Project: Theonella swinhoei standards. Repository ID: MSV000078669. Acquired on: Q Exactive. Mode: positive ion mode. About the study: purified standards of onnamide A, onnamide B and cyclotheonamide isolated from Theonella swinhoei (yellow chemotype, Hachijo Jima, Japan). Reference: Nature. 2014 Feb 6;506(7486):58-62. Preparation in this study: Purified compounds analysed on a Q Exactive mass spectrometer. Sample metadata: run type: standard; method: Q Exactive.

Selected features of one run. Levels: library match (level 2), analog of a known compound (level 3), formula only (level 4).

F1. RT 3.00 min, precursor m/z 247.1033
mass=60.0564, height=31
mass=70.0658, height=45 = C4H8N+
mass=98.0602, height=27 = C5H8NO+
mass=100.0762, height=20 = C5H10NO+
mass=112.0868, height=19 = C5H10N3+
mass=115.0867, height=18 = C5H11N2O+
mass=116.0707, height=49 = C5H10NO2+
mass=130.0975, height=15 = C5H12N3O+
mass=143.0812, height=9 = C6H11N2O2+
mass=144.0653, height=100 = C6H10NO3+
mass=158.0920, height=41 = C6H12N3O2+
mass=161.0910, height=8
mass=175.1186, height=56 = C6H15N4O2+
mass=203.1133, height=30
Interpretation: Ion C8H15N4O5+, likely [M+H]+ of C8H14N4O5; structure open. Confidence 0.98.
Chance of each structure for C8H14N4O5 [M+H]+: 5-carbamimidamido-2-(oxaloamino)pentanoic acid, N=C(N)NCCCC(NC(=O)C(=O)O)C(=O)O 41%; not listed 59%

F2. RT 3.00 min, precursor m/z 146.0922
mass=60.0563, height=11
mass=86.0604, height=26 = C4H8NO+
mass=87.0445, height=39 = C4H7O2+ from *CCCC(=O)O
mass=88.0482, height=1
mass=104.0707, height=14 = C4H10NO2+
mass=111.0554, height=2 = C5H7N2O+
mass=128.0818, height=11 = C5H10N3O+
mass=129.0657, height=2 = C5H9N2O2+
mass=129.0854, height=1
mass=146.0921, height=100 = C5H12N3O2+ precursor
Interpretation: 4-guanidinobutanoic acid, C5H11N3O2, [M+H]+, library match (level 2). SMILES N=C(N)NCCCC(=O)O

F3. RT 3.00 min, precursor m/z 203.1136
mass=60.0563, height=21
mass=70.0658, height=17 = C4H8N+
mass=100.0760, height=11 = C5H10NO+
mass=101.9499, height=12
mass=102.0914, height=15 = C5H12NO+
mass=112.0869, height=11 = C5H10N3+
mass=116.0706, height=31 = C5H10NO2+
mass=139.9818, height=46
mass=144.0651, height=64 = C6H10NO3+
mass=158.0922, height=26 = C6H12N3O2+
mass=175.1186, height=64 = C6H15N4O2+
mass=181.9503, height=13
mass=186.0879, height=14 = C7H12N3O3+
mass=203.1134, height=100 = C7H15N4O3+ precursor
Interpretation: Composition C7H15N4O3+; not identified further. Likely class: Carboxylic acids and derivatives. Confidence 1.00. May be an in-source fragment of F1.

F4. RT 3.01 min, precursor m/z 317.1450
mass=60.0562, height=13
mass=70.0658, height=100 = C4H8N+
mass=96.0446, height=10 = C5H6NO+
mass=97.0286, height=23 = C5H5O2+
mass=112.0871, height=59 = C5H10N3+
mass=114.1027, height=15 = C5H12N3+
mass=115.0867, height=23 = C5H11N2O+
mass=116.0707, height=48 = C5H10NO2+
mass=158.0923, height=69 = C6H12N3O2+
mass=175.1188, height=45 = C6H15N4O2+
mass=258.0966, height=13 = C9H14N4O5+•
mass=267.8824, height=14
mass=299.1346, height=12 = C12H19N4O5+
mass=317.1446, height=77 = C12H21N4O6+ precursor
Interpretation: Ion C12H21N4O6+, likely [M+H]+ of C12H20N4O6; structure open. Likely class: Carboxylic acids and derivatives. Confidence 0.95.
Chance of each structure for C12H20N4O6 [M+H]+: N=C(N)NCCCC(NC(=O)CCCC(=O)C(=O)O)C(=O)O (in silico) 12%; N=C(N)NCCCC(NC(=O)CCC(=O)CC(=O)O)C(=O)O (in silico) 3%; not listed 85%

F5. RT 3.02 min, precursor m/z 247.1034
mass=60.0563, height=24
mass=70.0658, height=50 = C4H8N+
mass=98.0604, height=21 = C5H8NO+
mass=100.0758, height=14 = C5H10NO+
mass=112.0871, height=26 = C5H10N3+
mass=115.0868, height=21 = C5H11N2O+
mass=116.0708, height=54 = C5H10NO2+
mass=130.0974, height=14 = C5H12N3O+
mass=144.0653, height=100 = C6H10NO3+
mass=145.0689, height=9
mass=158.0920, height=41 = C6H12N3O2+
mass=175.1186, height=64 = C6H15N4O2+
mass=186.0866, height=10
mass=203.1132, height=28
Interpretation: Ion C8H15N4O5+, likely [M+H]+ of C8H14N4O5; structure open. Confidence 0.98.
Chance of each structure for C8H14N4O5 [M+H]+: 5-carbamimidamido-2-(oxaloamino)pentanoic acid, N=C(N)NCCCC(NC(=O)C(=O)O)C(=O)O 41%; not listed 59%

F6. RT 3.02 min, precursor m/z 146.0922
mass=60.0564, height=10
mass=84.9604, height=1
mass=86.0606, height=29 = C4H8NO+
mass=87.0445, height=42 = C4H7O2+ from *CCCC(=O)O
mass=100.0763, height=2
mass=104.0710, height=15 = C4H10NO2+
mass=111.0556, height=4 = C5H7N2O+
mass=128.0819, height=11 = C5H10N3O+
mass=129.0658, height=5 = C5H9N2O2+
mass=146.0922, height=100 = C5H12N3O2+ precursor
Interpretation: [M+H]+ of 4-guanidinobutanoic acid (C5H11N3O2); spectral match. N=C(N)NCCCC(=O)O. (Carboxylic acids and derivatives)

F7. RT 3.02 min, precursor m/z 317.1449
mass=70.0657, height=100 = C4H8N+
mass=97.0288, height=17
mass=112.0871, height=51 = C5H10N3+
mass=113.0710, height=14 = C5H9N2O+
mass=114.1026, height=17 = C5H12N3+
mass=115.0867, height=29 = C5H11N2O+
mass=116.0708, height=53 = C5H10NO2+
mass=143.0337, height=16 = C6H7O4+
mass=158.0921, height=71 = C6H12N3O2+
mass=175.1188, height=50 = C6H15N4O2+
mass=240.0855, height=16 = C9H12N4O4+•
mass=254.1126, height=15
mass=258.0964, height=19 = C9H14N4O5+•
mass=317.1445, height=88 = C12H21N4O6+ precursor
Interpretation: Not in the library, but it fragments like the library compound (CCC(=O)NC(CCCN=C(N)N)C(=O)O) offset by +86.0004 = +C3H2O3. So [M+H]+ of C12H20N4O6. Treat the relationship as a lead only.

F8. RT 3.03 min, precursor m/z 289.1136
mass=60.0564, height=11
mass=70.0657, height=100 = C4H8N+
mass=71.0497, height=15 = C4H7O+
mass=112.0872, height=55 = C5H10N3+
mass=114.1027, height=13 = C5H12N3+
mass=116.0707, height=15 = C5H10NO2+
mass=150.1021, height=11 = C8H12N3+
mass=167.1174, height=21 = C9H15N2O+
mass=168.1016, height=40 = C9H14NO2+
mass=175.1185, height=22 = C6H15N4O2+
mass=184.0597, height=20 = C6H8N4O3+•
mass=230.0656, height=60 = C9H12NO6+
mass=271.1389, height=14
mass=289.1136, height=42 = C10H17N4O6+ precursor
Interpretation: Ion C10H17N4O6+, likely [M+H]+ of C10H16N4O6; structure open. Confidence 0.90.
Chance of each structure for C10H16N4O6 [M+H]+: NC(N)=NCCCC(NC(=O)C1OC1C(=O)O)C(=O)O 40%; not listed 60%

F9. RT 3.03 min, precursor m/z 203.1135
mass=62.0606, height=32 = C2H8NO+
mass=70.0657, height=6 = C4H8N+
mass=100.0758, height=5 = C5H10NO+
mass=101.9502, height=7
mass=102.0916, height=100 = C5H12NO+
mass=103.0946, height=6
mass=116.0706, height=8 = C5H10NO2+
mass=123.1165, height=5
mass=139.9819, height=6
mass=144.0653, height=20 = C6H10NO3+
mass=158.0918, height=7
mass=175.1185, height=15 = C6H15N4O2+
mass=181.9502, height=5
mass=203.1133, height=24 = C7H15N4O3+ precursor
Interpretation: Composition C7H15N4O3+; not identified further. Confidence 0.98. May be an in-source fragment of F5.

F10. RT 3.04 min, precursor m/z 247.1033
mass=60.0563, height=24
mass=70.0658, height=46 = C4H8N+
mass=98.0604, height=25 = C5H8NO+
mass=100.0761, height=17 = C5H10NO+
mass=112.0869, height=21 = C5H10N3+
mass=115.0866, height=21 = C5H11N2O+
mass=116.0707, height=49 = C5H10NO2+
mass=118.0866, height=13 = C5H12NO2+
mass=130.0974, height=14 = C5H12N3O+
mass=144.0653, height=100 = C6H10NO3+
mass=158.0922, height=36 = C6H12N3O2+
mass=161.0918, height=9 = C6H13N2O3+
mass=175.1186, height=55 = C6H15N4O2+
mass=203.1135, height=30 = C7H15N4O3+
Interpretation: Ion C8H15N4O5+, likely [M+H]+ of C8H14N4O5; structure open. Likely class: Carboxylic acids and derivatives. Confidence 0.98.
Chance of each structure for C8H14N4O5 [M+H]+: 5-carbamimidamido-2-(oxaloamino)pentanoic acid, N=C(N)NCCCC(NC(=O)C(=O)O)C(=O)O 41%; not listed 59%

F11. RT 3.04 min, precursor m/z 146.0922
mass=60.0563, height=11
mass=84.9601, height=2
mass=86.0605, height=28 = C4H8NO+
mass=87.0445, height=38 = C4H7O2+ from *CCCC(=O)O
mass=88.0478, height=2
mass=100.0760, height=3
mass=104.0709, height=22 = C4H10NO2+
mass=111.0553, height=4 = C5H7N2O+
mass=128.0818, height=11 = C5H10N3O+
mass=129.0657, height=11 = C5H9N2O2+
mass=146.0921, height=100 = C5H12N3O2+ precursor
Interpretation: C5H11N3O2, seen as [M+H]+. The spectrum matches 4-guanidinobutanoic acid, N=C(N)NCCCC(=O)O (MSI level 2). Compound class: Organic acids and derivatives > Carboxylic acids and derivatives.

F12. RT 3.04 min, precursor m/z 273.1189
mass=70.0658, height=46 = C4H8N+
mass=71.0498, height=22 = C4H7O+
mass=112.0871, height=28 = C5H10N3+
mass=115.0867, height=9 = C5H11N2O+
mass=116.0342, height=11 = C4H6NO3+
mass=128.0342, height=17 = C5H6NO3+
mass=168.0652, height=27 = C8H10NO3+
mass=170.0809, height=52 = C8H12NO3+
mass=175.1187, height=10 = C6H15N4O2+
mass=195.0762, height=13 = C9H11N2O3+
mass=213.0867, height=24 = C9H13N2O4+
mass=214.0705, height=100 = C7H10N4O4+•
mass=215.0741, height=12
mass=273.1186, height=61 = C10H17N4O5+ precursor
Interpretation: Ion C10H17N4O5+, likely [M+H]+ of C10H16N4O5; structure open. Confidence 0.92.

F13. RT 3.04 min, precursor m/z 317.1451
mass=70.0657, height=100 = C4H8N+
mass=97.0289, height=13
mass=112.0872, height=45 = C5H10N3+
mass=115.0867, height=26 = C5H11N2O+
mass=116.0706, height=42 = C5H10NO2+
mass=142.0499, height=12
mass=143.0336, height=12 = C6H7O4+
mass=158.0922, height=58 = C6H12N3O2+
mass=175.1188, height=38 = C6H15N4O2+
mass=236.1034, height=10
mass=254.1125, height=20
mass=258.0965, height=12 = C9H14N4O5+•
mass=282.1076, height=12
mass=317.1447, height=65 = C12H21N4O6+ precursor
Interpretation: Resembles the [M+H]+ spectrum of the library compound (CCC(=O)NC(CCCN=C(N)N)C(=O)O, m/z 231.1452); the precursor differs by +C3H2O3. So [M+H]+ of C12H20N4O6. The formula is firmer than the structure.

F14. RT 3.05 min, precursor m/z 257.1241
mass=70.0658, height=100 = C4H8N+
mass=71.0692, height=5
mass=112.0870, height=50 = C5H10N3+
mass=136.0756, height=37 = C8H10NO+
mass=137.0794, height=4
mass=152.0702, height=6 = C8H10NO2+
mass=154.0860, height=10 = C8H12NO2+
mass=175.1188, height=15 = C6H15N4O2+
mass=180.0652, height=6 = C9H10NO3+
mass=197.0917, height=6 = C9H13N2O3+
mass=198.0757, height=20
mass=239.1134, height=6 = C10H15N4O3+
mass=257.1240, height=18 = C10H17N4O4+ precursor
Interpretation: Ion C10H17N4O4+, likely [M+H]+ of C10H16N4O4; structure open. Likely class: Carboxylic acids and derivatives. Confidence 0.91.

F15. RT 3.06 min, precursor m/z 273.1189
mass=70.0658, height=48 = C4H8N+
mass=71.0499, height=21 = C4H7O+
mass=72.0814, height=10 = C4H10N+
mass=112.0871, height=26 = C5H10N3+
mass=116.0345, height=12 = C4H6NO3+
mass=128.0342, height=21 = C5H6NO3+
mass=168.0652, height=24 = C8H10NO3+
mass=170.0808, height=56 = C8H12NO3+
mass=195.0764, height=13 = C9H11N2O3+
mass=213.0862, height=25
mass=214.0706, height=100
mass=215.0743, height=13
mass=256.0923, height=11 = C10H14N3O5+
mass=273.1187, height=59 = C10H17N4O5+ precursor
Interpretation: Ion C10H17N4O5+, likely [M+H]+ of C10H16N4O5; structure open. Likely class: Carboxylic acids and derivatives. Confidence 0.92.

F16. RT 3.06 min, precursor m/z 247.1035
mass=60.0563, height=33
mass=70.0658, height=51 = C4H8N+
mass=98.0603, height=27 = C5H8NO+
mass=100.0757, height=14 = C5H10NO+
mass=112.0872, height=24 = C5H10N3+
mass=115.0864, height=20 = C5H11N2O+
mass=116.0707, height=46 = C5H10NO2+
mass=118.0864, height=18 = C5H12NO2+
mass=130.0973, height=23 = C5H12N3O+
mass=143.0810, height=8 = C6H11N2O2+
mass=144.0654, height=100 = C6H10NO3+
mass=158.0921, height=38 = C6H12N3O2+
mass=175.1189, height=58 = C6H15N4O2+
mass=203.1131, height=37
Interpretation: Ion C8H15N4O5+, likely [M+H]+ of C8H14N4O5; structure open. Likely class: Carboxylic acids and derivatives. Confidence 0.98.
Chance of each structure for C8H14N4O5 [M+H]+: 5-carbamimidamido-2-(oxaloamino)pentanoic acid, N=C(N)NCCCC(NC(=O)C(=O)O)C(=O)O 41%; not listed 59%

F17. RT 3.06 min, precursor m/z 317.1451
mass=70.0658, height=100 = C4H8N+
mass=72.0814, height=15 = C4H10N+
mass=112.0872, height=56 = C5H10N3+
mass=114.1026, height=17 = C5H12N3+
mass=115.0865, height=30 = C5H11N2O+
mass=116.0706, height=52 = C5H10NO2+
mass=143.0338, height=9 = C6H7O4+
mass=158.0921, height=54 = C6H12N3O2+
mass=175.1189, height=63 = C6H15N4O2+
mass=254.1138, height=16 = C11H16N3O4+
mass=258.0960, height=17 = C9H14N4O5+•
mass=282.1078, height=16
mass=300.1179, height=8
mass=317.1447, height=57 = C12H21N4O6+ precursor
Interpretation: Level 3: related to the [M+H]+ ion of a known compound, CCC(=O)NC(CCCN=C(N)N)C(=O)O, with +C3H2O3 (+86.0004 Da). So [M+H]+ of C12H20N4O6. Treat the relationship as a lead only.

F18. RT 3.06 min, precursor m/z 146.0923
mass=60.0563, height=11
mass=84.9603, height=2
mass=86.0605, height=24 = C4H8NO+
mass=86.0968, height=2
mass=87.0445, height=34 = C4H7O2+
mass=87.0557, height=9 = C3H7N2O+
mass=100.0761, height=4
mass=100.1124, height=2
mass=104.0709, height=27 = C4H10NO2+
mass=111.0553, height=3 = C5H7N2O+
mass=114.0663, height=2 = C4H8N3O+
mass=128.0818, height=11 = C5H10N3O+
mass=129.0658, height=21 = C5H9N2O2+
mass=146.0921, height=100 = C5H12N3O2+ precursor
Interpretation: Ion C5H12N3O2+, likely [M+H]+ of C5H11N3O2; structure open. Confidence 0.96.

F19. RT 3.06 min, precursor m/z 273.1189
mass=70.0658, height=56 = C4H8N+
mass=71.0498, height=25 = C4H7O+
mass=72.0814, height=11 = C4H10N+
mass=112.0871, height=30 = C5H10N3+
mass=115.0869, height=11 = C5H11N2O+
mass=116.0344, height=10 = C4H6NO3+
mass=128.0342, height=21 = C5H6NO3+
mass=168.0655, height=31 = C8H10NO3+
mass=170.0808, height=51 = C8H12NO3+
mass=195.0764, height=14 = C9H11N2O3+
mass=213.0871, height=26 = C9H13N2O4+
mass=214.0706, height=100
mass=215.0736, height=14
mass=273.1188, height=57 = C10H17N4O5+ precursor
Interpretation: Ion C10H17N4O5+, likely [M+H]+ of C10H16N4O5; structure open. Likely class: Carboxylic acids and derivatives. Confidence 0.92.

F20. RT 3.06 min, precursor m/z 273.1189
mass=70.0658, height=70 = C4H8N+
mass=71.0498, height=31 = C4H7O+
mass=72.0814, height=14 = C4H10N+
mass=112.0871, height=35 = C5H10N3+
mass=116.0343, height=13 = C4H6NO3+
mass=128.0343, height=22 = C5H6NO3+
mass=168.0654, height=26 = C8H10NO3+
mass=170.0809, height=56 = C8H12NO3+
mass=175.1187, height=15 = C6H15N4O2+
mass=195.0759, height=14
mass=213.0866, height=25 = C9H13N2O4+
mass=214.0705, height=100 = C7H10N4O4+•
mass=215.0737, height=22
mass=273.1187, height=52 = C10H17N4O5+ precursor
Interpretation: Ion C10H17N4O5+, likely [M+H]+ of C10H16N4O5; structure open. Likely class: Carboxylic acids and derivatives. Confidence 0.92.

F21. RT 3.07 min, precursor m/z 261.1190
mass=70.0658, height=59 = C4H8N+
mass=71.0498, height=16 = C4H7O+
mass=98.0604, height=32 = C5H8NO+
mass=104.0344, height=28 = C3H6NO3+
mass=112.0870, height=47 = C5H10N3+
mass=116.0343, height=37 = C4H6NO3+
mass=156.0651, height=33 = C7H10NO3+
mass=157.0973, height=16 = C7H13N2O2+
mass=157.1078, height=18
mass=158.0808, height=100 = C7H12NO3+
mass=175.1191, height=52 = C6H15N4O2+
mass=201.0982, height=14 = C7H13N4O3+
mass=202.0709, height=73 = C8H12NO5+
mass=261.1187, height=58 = C9H17N4O5+ precursor
Interpretation: Ion C9H17N4O5+, likely [M+H]+ of C9H16N4O5; structure open. Likely class: Carboxylic acids and derivatives. Confidence 0.97.

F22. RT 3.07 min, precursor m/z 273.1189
mass=70.0658, height=44 = C4H8N+
mass=71.0498, height=18 = C4H7O+
mass=72.0814, height=13 = C4H10N+
mass=112.0871, height=24 = C5H10N3+
mass=113.0709, height=8 = C5H9N2O+
mass=115.0866, height=9 = C5H11N2O+
mass=116.0344, height=10 = C4H6NO3+
mass=128.0342, height=22 = C5H6NO3+
mass=168.0654, height=20 = C8H10NO3+
mass=170.0808, height=50 = C8H12NO3+
mass=195.0764, height=16 = C9H11N2O3+
mass=213.0870, height=23 = C9H13N2O4+
mass=214.0706, height=100
mass=273.1187, height=53 = C10H17N4O5+ precursor
Interpretation: Ion C10H17N4O5+, likely [M+H]+ of C10H16N4O5; structure open. Confidence 0.92.

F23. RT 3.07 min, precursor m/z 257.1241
mass=70.0658, height=100 = C4H8N+
mass=71.0499, height=17 = C4H7O+
mass=112.0396, height=8 = C5H6NO2+
mass=112.0871, height=48 = C5H10N3+
mass=136.0754, height=33 = C8H10NO+
mass=151.0861, height=14 = C8H11N2O+
mass=152.0704, height=22 = C8H10NO2+
mass=154.0857, height=31
mass=175.1181, height=13
mass=180.0650, height=14
mass=197.0916, height=18
mass=198.0759, height=73 = C9H12NO4+
mass=199.0786, height=9
mass=257.1240, height=60 = C10H17N4O4+ precursor
Interpretation: Ion C10H17N4O4+, likely [M+H]+ of C10H16N4O4; structure open. Confidence 0.94.

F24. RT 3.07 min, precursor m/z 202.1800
mass=62.0607, height=16 = C2H8NO+
mass=85.0655, height=3 = C5H9O+
mass=101.9502, height=5
mass=102.0917, height=51 = C5H12NO+
mass=103.0950, height=4
mass=144.0651, height=5
mass=175.1186, height=5
mass=202.1799, height=100 = C11H24NO2+ precursor
Interpretation: [M+H]+ of C11H23NO2. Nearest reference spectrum 4-Hydroxy-1-(2-hydroxyethyl)-2,2,6,6-tetramethylpiperidine, CC1(C)CC(O)CC(C)(C)N1CCO; the fit is partial, so an isomer is as likely.

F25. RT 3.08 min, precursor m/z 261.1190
mass=70.0657, height=41 = C4H8N+
mass=71.0497, height=16 = C4H7O+
mass=98.0603, height=33 = C5H8NO+
mass=104.0344, height=29 = C3H6NO3+
mass=112.0870, height=43 = C5H10N3+
mass=115.0866, height=13 = C5H11N2O+
mass=116.0344, height=39 = C4H6NO3+
mass=156.0650, height=32
mass=157.0978, height=15 = C7H13N2O2+
mass=157.1082, height=14 = C6H13N4O+
mass=158.0809, height=100 = C7H12NO3+
mass=175.1193, height=28 = C6H15N4O2+
mass=202.0708, height=80 = C8H12NO5+
mass=261.1190, height=57 = C9H17N4O5+ precursor
Interpretation: Ion C9H17N4O5+, likely [M+H]+ of C9H16N4O5; structure open. Likely class: Carboxylic acids and derivatives. Confidence 0.98.

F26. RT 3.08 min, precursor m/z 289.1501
mass=70.0658, height=100 = C4H8N+
mass=72.0815, height=5 = C4H10N+
mass=97.0764, height=5 = C5H9N2+
mass=112.0869, height=47 = C5H10N3+
mass=114.1028, height=34 = C5H12N3+
mass=126.0551, height=10 = C6H8NO2+
mass=136.0757, height=11 = C8H10NO+
mass=150.1024, height=24 = C8H12N3+
mass=167.1177, height=50 = C9H15N2O+
mass=168.1017, height=77 = C9H14NO2+
mass=175.1191, height=11 = C6H15N4O2+
mass=180.0651, height=12 = C9H10NO3+
mass=227.1494, height=13
mass=271.1392, height=21
Interpretation: Ion C11H21N4O5+, likely [M+H]+ of C11H20N4O5; structure open. Likely class: Carboxylic acids and derivatives. Confidence 0.84.

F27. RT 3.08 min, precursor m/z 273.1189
mass=60.0565, height=10
mass=70.0657, height=59 = C4H8N+
mass=71.0499, height=20 = C4H7O+
mass=112.0871, height=25 = C5H10N3+
mass=115.0868, height=6 = C5H11N2O+
mass=116.0342, height=14 = C4H6NO3+
mass=128.0343, height=27 = C5H6NO3+
mass=168.0647, height=24 = C6H8N4O2+•
mass=170.0807, height=53 = C8H12NO3+
mass=195.0756, height=14
mass=213.0870, height=29 = C9H13N2O4+
mass=214.0705, height=100 = C7H10N4O4+•
mass=215.0737, height=15
mass=273.1186, height=58 = C10H17N4O5+ precursor
Interpretation: Ion C10H17N4O5+, likely [M+H]+ of C10H16N4O5; structure open. Likely class: Carboxylic acids and derivatives. Confidence 0.92.

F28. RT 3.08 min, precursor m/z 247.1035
mass=60.0564, height=29
mass=70.0658, height=54 = C4H8N+
mass=98.0603, height=19 = C5H8NO+
mass=100.0760, height=17 = C5H10NO+
mass=112.0873, height=31 = C5H10N3+
mass=115.0868, height=23 = C5H11N2O+
mass=116.0708, height=53 = C5H10NO2+
mass=118.0860, height=18 = C5H12NO2+
mass=130.0973, height=18 = C5H12N3O+
mass=144.0653, height=100 = C6H10NO3+
mass=145.0685, height=9
mass=158.0922, height=36 = C6H12N3O2+
mass=175.1187, height=62 = C6H15N4O2+
mass=203.1136, height=33 = C7H15N4O3+
Interpretation: Ion C8H15N4O5+, likely [M+H]+ of C8H14N4O5; structure open. Confidence 0.98.
Chance of each structure for C8H14N4O5 [M+H]+: 5-carbamimidamido-2-(oxaloamino)pentanoic acid, N=C(N)NCCCC(NC(=O)C(=O)O)C(=O)O 41%; not listed 59%

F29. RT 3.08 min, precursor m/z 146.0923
mass=60.0564, height=13
mass=72.0450, height=2
mass=84.9600, height=2
mass=86.0605, height=29 = C4H8NO+
mass=87.0445, height=38 = C4H7O2+ from *CCCC(=O)O
mass=87.0557, height=8
mass=100.0758, height=7
mass=100.1123, height=3
mass=104.0709, height=24 = C4H10NO2+
mass=111.0553, height=3 = C5H7N2O+
mass=114.0663, height=3
mass=128.0816, height=12 = C5H10N3O+
mass=129.0659, height=20 = C5H9N2O2+
mass=146.0921, height=100 = C5H12N3O2+ precursor
Interpretation: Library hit: 4-guanidinobutanoic acid; C5H11N3O2; [M+H]+; N=C(N)NCCCC(=O)O. Isomers are not excluded. (Carboxylic acids and derivatives)

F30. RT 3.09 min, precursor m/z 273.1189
mass=70.0658, height=61 = C4H8N+
mass=71.0498, height=25 = C4H7O+
mass=72.0815, height=13 = C4H10N+
mass=112.0871, height=31 = C5H10N3+
mass=116.0343, height=14 = C4H6NO3+
mass=128.0342, height=26 = C5H6NO3+
mass=168.0656, height=29 = C8H10NO3+
mass=170.0809, height=63 = C8H12NO3+
mass=175.1185, height=13 = C6H15N4O2+
mass=195.0762, height=14 = C9H11N2O3+
mass=213.0867, height=21 = C9H13N2O4+
mass=214.0707, height=100 = C9H12NO5+
mass=215.0739, height=13
mass=273.1189, height=74 = C10H17N4O5+ precursor
Interpretation: Ion C10H17N4O5+, likely [M+H]+ of C10H16N4O5; structure open. Confidence 0.92.
